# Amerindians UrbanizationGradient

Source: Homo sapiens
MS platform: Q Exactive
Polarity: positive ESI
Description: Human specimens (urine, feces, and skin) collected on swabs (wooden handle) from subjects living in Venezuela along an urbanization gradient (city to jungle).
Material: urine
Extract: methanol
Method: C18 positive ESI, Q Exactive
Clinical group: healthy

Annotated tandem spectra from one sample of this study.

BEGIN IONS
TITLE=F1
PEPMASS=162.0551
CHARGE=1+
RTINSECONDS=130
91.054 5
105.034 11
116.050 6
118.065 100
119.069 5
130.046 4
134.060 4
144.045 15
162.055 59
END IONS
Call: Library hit: Indole-3-carboxylic acid; C9H7NO2; [M+H]+; O=C(O)c1c[nH]c2ccccc12. (Organoheterocyclic compounds / Indoles and derivatives).
Peak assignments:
162.055: precursor
144.045: C9H6NO+ loss of H2O
134.060: C8H8NO+ loss of CO
118.065: C8H8N+ loss of CO2
116.050: C8H6N+ loss of CH2O2
91.054: C7H7+ loss of C2HNO2

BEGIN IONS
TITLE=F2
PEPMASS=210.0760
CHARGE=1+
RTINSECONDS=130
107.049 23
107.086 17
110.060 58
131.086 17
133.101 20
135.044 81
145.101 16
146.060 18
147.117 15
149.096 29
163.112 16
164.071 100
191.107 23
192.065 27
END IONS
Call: C10H12NO4+; most likely C10H11NO4 as [M+H]+. No structure assigned. (p = 1.00).
Peak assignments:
192.065: C10H10NO3+ loss of H2O
164.071: C9H10NO2+ loss of CH2O2
146.060: C9H8NO+ loss of CH2O2 + H2O
135.044: C8H7O2+ loss of C2H5NO2
110.060: C6H8NO+
107.086: C8H11+
107.049: C7H7O+

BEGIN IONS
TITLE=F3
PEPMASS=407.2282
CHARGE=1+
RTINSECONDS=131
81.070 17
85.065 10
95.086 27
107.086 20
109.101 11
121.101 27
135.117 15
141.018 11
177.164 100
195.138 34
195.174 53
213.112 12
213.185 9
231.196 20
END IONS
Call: C19H35O9+; most likely C19H34O9 as [M+H]+. No structure assigned. (p = 0.96).
Peak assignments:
231.196: C13H27O3+
213.185: C13H25O2+
213.112: C11H17O4+
195.174: C13H23O+
195.138: C12H19O2+
177.164: C13H21+
141.018: C6H5O4+
135.117: C10H15+
121.101: C9H13+
109.101: C8H13+
107.086: C8H11+
95.086: C7H11+
85.065: C5H9O+
81.070: C6H9+

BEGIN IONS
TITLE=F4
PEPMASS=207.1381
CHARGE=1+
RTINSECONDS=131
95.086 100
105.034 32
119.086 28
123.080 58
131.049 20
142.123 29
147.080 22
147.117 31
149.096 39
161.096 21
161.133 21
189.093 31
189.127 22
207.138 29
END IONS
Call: Composition C13H19O2+; not identified further. (p = 1.00).
Peak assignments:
207.138: precursor
189.127: C13H17O+ loss of H2O
161.133: C12H17+ loss of CH2O2
161.096: C11H13O+ loss of C2H6O
149.096: C10H13O+ loss of C3H6O
147.117: C11H15+ loss of C2H4O2
147.080: C10H11O+ loss of C3H8O
123.080: C8H11O+ loss of C5H8O
119.086: C9H11+ loss of C4H8O2
105.034: C7H5O+
95.086: C7H11+

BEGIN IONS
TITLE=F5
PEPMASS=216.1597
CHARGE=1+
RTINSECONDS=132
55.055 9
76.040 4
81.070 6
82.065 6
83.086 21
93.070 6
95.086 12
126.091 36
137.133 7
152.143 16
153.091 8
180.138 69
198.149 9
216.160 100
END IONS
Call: Composition C11H22NO3+; not identified further. (p = 1.00).
Peak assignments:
216.160: precursor
198.149: C11H20NO2+ loss of H2O
180.138: C11H18NO+ loss of 2 H2O
153.091: C9H13O2+ loss of C2H9NO
152.143: C10H18N+ loss of CH2O2 + H2O
137.133: C10H17+ loss of CH5NO3
126.091: C7H12NO+ loss of C4H10O2
95.086: C7H11+
93.070: C7H9+
83.086: C6H11+
82.065: C5H8N+
81.070: C6H9+
76.040: C2H6NO2+
55.055: C4H7+

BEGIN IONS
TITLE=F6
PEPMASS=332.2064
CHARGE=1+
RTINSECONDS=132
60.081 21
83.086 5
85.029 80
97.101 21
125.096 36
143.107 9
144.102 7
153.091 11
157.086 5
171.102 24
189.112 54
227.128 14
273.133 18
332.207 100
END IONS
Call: CAR 9:1;O2, C16H29NO6, [M+H]+; acylcarnitine by its class-specific fragments.
Peak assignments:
332.207: precursor
273.133: C13H21O6+ loss of C3H9N
227.128: C12H19O4+
189.112: C9H17O4+
171.102: C9H15O3+
157.086: C8H13O3+
153.091: C9H13O2+
144.102: C7H14NO2+
143.107: C8H15O2+
125.096: C8H13O+
97.101: C7H13+
85.029: C4H5O2+
83.086: C6H11+
60.081: C3H10N+

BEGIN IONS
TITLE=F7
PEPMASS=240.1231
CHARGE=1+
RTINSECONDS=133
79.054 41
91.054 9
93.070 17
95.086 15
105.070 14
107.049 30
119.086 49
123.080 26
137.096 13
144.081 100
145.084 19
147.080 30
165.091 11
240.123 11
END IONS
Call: C12H18NO4+; most likely C12H17NO4 as [M+H]+. No structure assigned. Likely class: Carboxylic acids and derivatives. (p = 0.73).
Peak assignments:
240.123: precursor
165.091: C10H13O2+ loss of C2H5NO2
147.080: C10H11O+ loss of C2H7NO3
144.081: C10H10N+ loss of C2H8O4
137.096: C9H13O+
123.080: C8H11O+
119.086: C9H11+
107.049: C7H7O+
105.070: C8H9+
95.086: C7H11+
93.070: C7H9+
91.054: C7H7+
79.054: C6H7+

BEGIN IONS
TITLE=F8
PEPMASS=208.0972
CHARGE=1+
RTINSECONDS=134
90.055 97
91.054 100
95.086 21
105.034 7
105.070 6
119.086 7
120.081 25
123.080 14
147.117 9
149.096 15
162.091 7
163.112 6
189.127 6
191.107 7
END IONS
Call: C11H14NO3+; most likely C11H13NO3 as [M+H]+. No structure assigned. (p = 0.98).
Peak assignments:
162.091: C10H12NO+ loss of CH2O2
149.096: C10H13O+ loss of CHNO2
123.080: C8H11O+ loss of C3H3NO2
120.081: C8H10N+ loss of C3H4O3
119.086: C9H11+ loss of C2H3NO3
105.070: C8H9+
105.034: C7H5O+
95.086: C7H11+
91.054: C7H7+
90.055: C3H8NO2+
Structure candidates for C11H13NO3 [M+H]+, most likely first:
phenylacetylalanine, CC(NC(=O)Cc1ccccc1)C(=O)O: 0.20
something else: 0.80

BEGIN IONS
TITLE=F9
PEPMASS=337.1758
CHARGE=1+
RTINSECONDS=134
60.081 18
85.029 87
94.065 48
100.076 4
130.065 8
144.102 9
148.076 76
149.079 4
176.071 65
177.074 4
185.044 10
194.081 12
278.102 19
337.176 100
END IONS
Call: C17H25N2O5+; most likely C17H24N2O5 as [M+H]+. No structure assigned. (p = 0.90).
Peak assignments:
337.176: precursor
278.102: C14H16NO5+ loss of C3H9N
194.081: C10H12NO3+
185.044: C8H9O5+
176.071: C10H10NO2+
148.076: C9H10NO+
144.102: C7H14NO2+
130.065: C9H8N+
100.076: C5H10NO+
94.065: C6H8N+
85.029: C4H5O2+
60.081: C3H10N+
Structure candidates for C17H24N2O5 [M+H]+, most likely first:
C[N+](C)(C)CC(CC(=O)[O-])OC(=O)CCC(=O)Nc1ccccc1 (in silico): 0.22
something else: 0.78

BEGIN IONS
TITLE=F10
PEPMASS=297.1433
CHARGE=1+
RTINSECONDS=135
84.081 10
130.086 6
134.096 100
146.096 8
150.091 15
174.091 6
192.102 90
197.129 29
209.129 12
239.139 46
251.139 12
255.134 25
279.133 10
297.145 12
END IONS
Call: C14H21N2O5+; most likely C14H20N2O5 as [M+H]+. No structure assigned. (p = 0.98).
Peak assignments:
297.145: precursor
279.133: C14H19N2O4+ loss of H2O
255.134: C12H19N2O4+ loss of C2H2O
251.139: C13H19N2O3+ loss of CH2O2
239.139: C12H19N2O3+ loss of C2H2O2
209.129: C11H17N2O2+ loss of C3H4O3
197.129: C10H17N2O2+
192.102: C11H14NO2+
174.091: C11H12NO+
150.091: C9H12NO+
146.096: C10H12N+
134.096: C9H12N+
130.086: C6H12NO2+
84.081: C5H10N+
Structure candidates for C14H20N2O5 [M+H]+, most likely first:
CC(=O)NC(CCCCn1cccc1C(=O)CO)C(=O)O (in silico): 0.11
CC(=O)NC(CCCCn1c(C=O)ccc1CO)C(=O)O (in silico): 0.03
something else: 0.86

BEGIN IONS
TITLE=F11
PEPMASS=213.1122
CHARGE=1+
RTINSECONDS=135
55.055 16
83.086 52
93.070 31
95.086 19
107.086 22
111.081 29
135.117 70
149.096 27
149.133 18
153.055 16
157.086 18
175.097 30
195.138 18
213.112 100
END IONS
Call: Composition C11H17O4+; not identified further. (p = 1.00).
Peak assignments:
213.112: precursor
175.097: C8H15O4+ loss of C3H2
157.086: C8H13O3+ loss of C3H4O
153.055: C8H9O3+ loss of C3H8O
149.096: C10H13O+ loss of CH2O2 + H2O
135.117: C10H15+ loss of CH2O4
111.081: C7H11O+
107.086: C8H11+
95.086: C7H11+
93.070: C7H9+
83.086: C6H11+
55.055: C4H7+

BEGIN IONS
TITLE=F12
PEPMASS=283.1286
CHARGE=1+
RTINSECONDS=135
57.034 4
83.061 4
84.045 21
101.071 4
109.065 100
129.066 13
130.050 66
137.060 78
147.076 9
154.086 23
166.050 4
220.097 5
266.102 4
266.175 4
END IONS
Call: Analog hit: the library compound | CC=CC=CC(=O)NC(CCC(N)=O)C(=O)O | [M+H]+ | delta +42.0106 | +C2H2O. Formula C13H18N2O5, [M+H]+. The formula is firmer than the structure.
Peak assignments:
266.102: C13H16NO5+ loss of NH3
154.086: C8H12NO2+
147.076: C5H11N2O3+
137.060: C8H9O2+
130.050: C5H8NO3+
129.066: C5H9N2O2+
109.065: C7H9O+
101.071: C4H9N2O+
84.045: C4H6NO+
83.061: C4H7N2+
57.034: C3H5O+
